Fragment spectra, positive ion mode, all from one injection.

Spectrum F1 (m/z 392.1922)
195.1021 : 999 "C11H15O3+ (C6H15NO6 lost)"
149.0235 : 283 "C8H5O3+"
86.0965 : 139
196.1054 : 113
163.0753 : 109 "C10H11O2+"
167.0704 : 103 "C9H11O3+"
116.0708 : 93
120.0810 : 85
70.0655 : 82
331.2015 : 69
107.0492 : 64 "C7H7O+"
84.0809 : 54
150.0269 : 41
71.0858 : 36
136.0761 : 35
85.0286 : 35
72.0811 : 34
135.0806 : 33
213.1128 : 31
What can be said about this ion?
C17H30NO9+; most likely C17H26O9 as [M+NH4]+. No structure assigned. tR 2.3 min.
Structure candidates for C17H26O9 [M+NH4]+, most likely first: CCC(O)c1cc(OC)c(OC2OC(CO)C(O)C(O)C2O)c(OC)c1 (26%); not listed (74%)

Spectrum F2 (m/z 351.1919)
351.1916 : 999 "C18H27N2O5+ precursor"
86.0965 : 206 "C5H12N+"
120.0811 : 162 "C8H10N+"
84.0809 : 158 "C5H10N+"
251.1392 : 142 "C13H19N2O3+ (C5H8O2 lost)"
70.0655 : 113 "C4H8N+"
81.0337 : 93 "C5H5O+"
101.0599 : 92 "C5H9O2+"
116.0706 : 85 "C5H10NO2+"
121.0650 : 85 "C8H9O+"
130.0867 : 84 "C6H12NO2+"
127.0392 : 81 "C6H7O3+"
136.0760 : 76 "C8H10NO+"
208.0973 : 73 "C11H14NO3+ (C7H13NO2 lost)"
206.1180 : 64 "C12H16NO2+ (C6H11NO3 lost)"
100.0757 : 61 "C5H10NO+"
55.0547 : 54 "C4H7+"
233.1654 : 54 "C14H21N2O+ (C4H6O4 lost)"
233.1285 : 48 "C13H17N2O2+ (C5H10O3 lost)"
334.1290 : 46
193.0977 : 44 "C10H13N2O2+ (C8H14O3 lost)"
129.1024 : 42 "C6H13N2O+"
95.0491 : 41 "C6H7O+"
72.0811 : 41 "C4H10N+"
164.0709 : 39 "C9H10NO2+ (C9H17NO3 lost)"
189.1028 : 39 "C11H13N2O+ (C7H14O4 lost)"
83.0493 : 37 "C5H7O+"
232.1162 : 36
87.0442 : 35 "C4H7O2+"
182.0815 : 34 "C9H12NO3+ (C9H15NO2 lost)"
288.1230 : 33 "C16H18NO4+ (C2H9NO lost)"
97.0648 : 33 "C6H9O+"
207.1497 : 32 "C12H19N2O+ (C6H8O4 lost)"
143.1181 : 31 "C7H15N2O+"
291.1339 : 30 "C15H19N2O4+ (C3H8O lost)"
181.0503 : 30 "C9H9O4+ (C9H18N2O lost)"
Identity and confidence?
C18H27N2O5+; most likely C18H26N2O5 as [M+H]+. No structure assigned. tR 2.3 min.

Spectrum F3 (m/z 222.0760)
176.0709 : 999 "C10H10NO2+ (CH2O2 lost)"
130.0654 : 549 "C9H8N+ (C2H4O4 lost)"
222.0762 : 541 "C11H12NO4+ precursor"
101.0598 : 537 "C5H9O2+ (C6H3NO2 lost)"
55.0548 : 450 "C4H7+ (C7H5NO4 lost)"
122.0238 : 430 "C6H4NO2+ (C5H8O2 lost)"
148.0760 : 223 "C9H10NO+ (C2H2O3 lost)"
124.0396 : 175 "C6H6NO2+ (C5H6O2 lost)"
158.0601 : 173 "C10H8NO+ (CH2O2 + H2O lost)"
83.0493 : 169 "C5H7O+ (C6H5NO3 lost)"
177.0742 : 105
123.0806 : 98 "C8H11O+ (C3HNO3 lost)"
140.0344 : 91 "C6H6NO3+ (C5H6O lost)"
163.1119 : 88
141.9590 : 88
99.0441 : 76 "C5H7O2+ (C6H5NO2 lost)"
151.0755 : 76 "C9H11O2+ (C2HNO2 lost)"
109.0648 : 76 "C7H9O+ (C4H3NO3 lost)"
59.0496 : 75 "C3H7O+ (C8H5NO3 lost)"
165.0911 : 74
204.0661 : 69 "C11H10NO3+ (H2O lost)"
105.0700 : 66 "C8H9+ (C3H3NO4 lost)"
93.0700 : 64 "C7H9+ (C4H3NO4 lost)"
95.0493 : 64 "C6H7O+ (C5H5NO3 lost)"
164.0345 : 63 "C8H6NO3+ (C3H6O lost)"
113.9640 : 61
200.9727 : 61
180.1021 : 60
147.0807 : 58 "C10H11O+ (CHNO3 lost)"
205.1225 : 58
73.0287 : 56 "C3H5O2+ (C8H7NO2 lost)"
131.0687 : 54
155.9748 : 52
159.0443 : 52 "C10H7O2+ (CH5NO2 lost)"
132.0448 : 50 "C8H6NO+ (C3H6O3 lost)"
121.0649 : 49 "C8H9O+ (C3H3NO3 lost)"
Best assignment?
Composition C11H12NO4+; not identified further. tR 2.3 min.

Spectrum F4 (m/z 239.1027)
222.0762 : 999 "C11H12NO4+ (NH3 lost)"
175.1233 : 160
223.0797 : 134
101.0598 : 124 "C5H9O2+ (C6H6N2O2 lost)"
122.0239 : 114 "C6H4NO2+ (C5H11NO2 lost)"
211.1444 : 94
148.1124 : 80 "C10H14N+ (CHNO4 lost)"
134.0968 : 72 "C9H12N+ (C2H3NO4 lost)"
221.1284 : 63
84.0809 : 55 "C5H10N+ (C6H5NO4 lost)"
55.0547 : 48 "C4H7+ (C7H8N2O4 lost)"
159.0441 : 45 "C10H7O2+ (CH8N2O2 lost)"
239.1026 : 38 "C11H15N2O4+ precursor"
194.1182 : 36
Which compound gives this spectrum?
Composition C11H15N2O4+; not identified further. tR 2.3 min.

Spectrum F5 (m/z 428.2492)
89.0598 : 999 "C4H9O2+"
87.0441 : 571 "C4H7O2+"
133.0862 : 480 "C6H13O3+"
111.0442 : 456 "C6H7O2+"
99.0441 : 454 "C5H7O2+"
411.2225 : 402 "C18H35O10+ (NH3 lost)"
155.0704 : 320 "C8H11O3+"
69.0338 : 273 "C4H5O+"
83.0493 : 182 "C5H7O+"
131.0706 : 138 "C6H11O3+"
125.0600 : 129 "C7H9O2+"
151.0967 : 95 "C6H15O4+"
261.1335 : 83
412.2259 : 82
175.0968 : 69 "C8H15O4+"
199.0971 : 64 "C10H15O4+"
137.0601 : 62 "C8H9O2+"
73.0287 : 62 "C3H5O2+"
173.0811 : 59 "C8H13O4+"
129.0548 : 58 "C6H9O3+"
95.0492 : 58 "C6H7O+"
305.1595 : 55
81.0337 : 54 "C5H5O+"
243.1226 : 51
107.0704 : 47 "C4H11O3+"
177.1123 : 47 "C8H17O4+"
90.0631 : 40
113.0598 : 37
217.1072 : 36
195.1231 : 35
84.0809 : 34
367.1959 : 31
Identity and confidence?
C18H38NO10+; most likely C18H34O10 as [M+NH4]+. No structure assigned. tR 2.3 min.

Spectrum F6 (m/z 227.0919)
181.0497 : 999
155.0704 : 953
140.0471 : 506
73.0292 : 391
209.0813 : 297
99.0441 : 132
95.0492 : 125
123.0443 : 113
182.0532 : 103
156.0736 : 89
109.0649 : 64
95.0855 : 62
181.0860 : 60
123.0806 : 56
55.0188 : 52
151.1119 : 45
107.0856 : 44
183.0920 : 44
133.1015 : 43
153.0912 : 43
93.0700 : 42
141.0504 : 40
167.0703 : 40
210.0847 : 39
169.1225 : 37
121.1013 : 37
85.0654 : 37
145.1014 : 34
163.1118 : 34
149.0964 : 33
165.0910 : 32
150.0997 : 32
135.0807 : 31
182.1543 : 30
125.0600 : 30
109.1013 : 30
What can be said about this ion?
Unassigned. tR 2.3 min.

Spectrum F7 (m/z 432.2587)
207.1382 : 999 "C13H19O2+"
149.0963 : 375 "C10H13O+"
86.0965 : 367
95.0856 : 296 "C7H11+"
189.1278 : 251 "C13H17O+"
89.0597 : 233 "C4H9O2+"
84.0809 : 233
123.0807 : 210 "C8H11O+"
70.0654 : 204
113.0598 : 191 "C6H9O2+"
72.0811 : 184
133.0861 : 157 "C6H13O3+"
161.1325 : 140 "C12H17+"
116.0707 : 133
135.1170 : 129 "C10H15+"
87.0441 : 120 "C4H7O2+"
208.1416 : 103
85.0649 : 102 "C5H9O+"
119.0858 : 102 "C9H11+"
95.0492 : 100 "C6H7O+"
155.0703 : 98 "C8H11O3+"
81.0337 : 94 "C5H5O+"
165.1276 : 92 "C11H17O+"
99.0440 : 79 "C5H7O2+"
111.0441 : 74 "C6H7O2+"
84.0444 : 74
121.1014 : 72 "C9H13+"
67.0546 : 65 "C5H7+"
120.0810 : 62
151.1483 : 58 "C11H19+"
163.1115 : 56 "C11H15O+"
225.1486 : 56 "C13H21O3+"
180.1019 : 53 "C10H14NO2+"
241.1185 : 52
179.1434 : 51 "C12H19O+"
107.0856 : 50 "C8H11+"
Annotation?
Composition C21H38NO8+; not identified further. tR 2.4 min.

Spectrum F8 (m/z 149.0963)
105.0336 : 999 "C7H5O+ (C3H8 lost)"
149.0962 : 963 "C10H13O+ precursor"
123.0806 : 943 "C8H11O+ (C2H2 lost)"
128.0195 : 698
107.0856 : 356 "C8H11+ (C2H2O lost)"
95.0856 : 333 "C7H11+ (C3H2O lost)"
93.0699 : 331 "C7H9+ (C3H4O lost)"
105.0699 : 320 "C8H9+ (C2H4O lost)"
100.0244 : 319
91.0542 : 254 "C7H7+ (C3H6O lost)"
121.1014 : 223 "C9H13+ (CO lost)"
131.0857 : 210 "C10H11+ (H2O lost)"
79.0545 : 175 "C6H7+ (C4H6O lost)"
87.0441 : 160
110.0089 : 157
84.0446 : 156
81.0701 : 135 "C6H9+ (C4H4O lost)"
121.0650 : 133 "C8H9O+ (C2H4 lost)"
141.0913 : 132
67.0546 : 128 "C5H7+ (C5H6O lost)"
89.0597 : 125
82.0139 : 116
133.0320 : 106
95.0492 : 104 "C6H7O+ (C4H6 lost)"
73.0651 : 98 "C4H9O+ (C6H4 lost)"
105.0034 : 94
89.9399 : 90
86.9927 : 85
104.0530 : 83
56.0500 : 73
109.0649 : 71 "C7H9O+ (C3H4 lost)"
121.0286 : 71
69.0338 : 71 "C4H5O+ (C6H8 lost)"
105.9631 : 68
106.0370 : 66
133.1016 : 63
Which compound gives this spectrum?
Composition C10H13O+; not identified further. tR 2.4 min.

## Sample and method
Source: Homo sapiens
MS platform: Q Exactive
Study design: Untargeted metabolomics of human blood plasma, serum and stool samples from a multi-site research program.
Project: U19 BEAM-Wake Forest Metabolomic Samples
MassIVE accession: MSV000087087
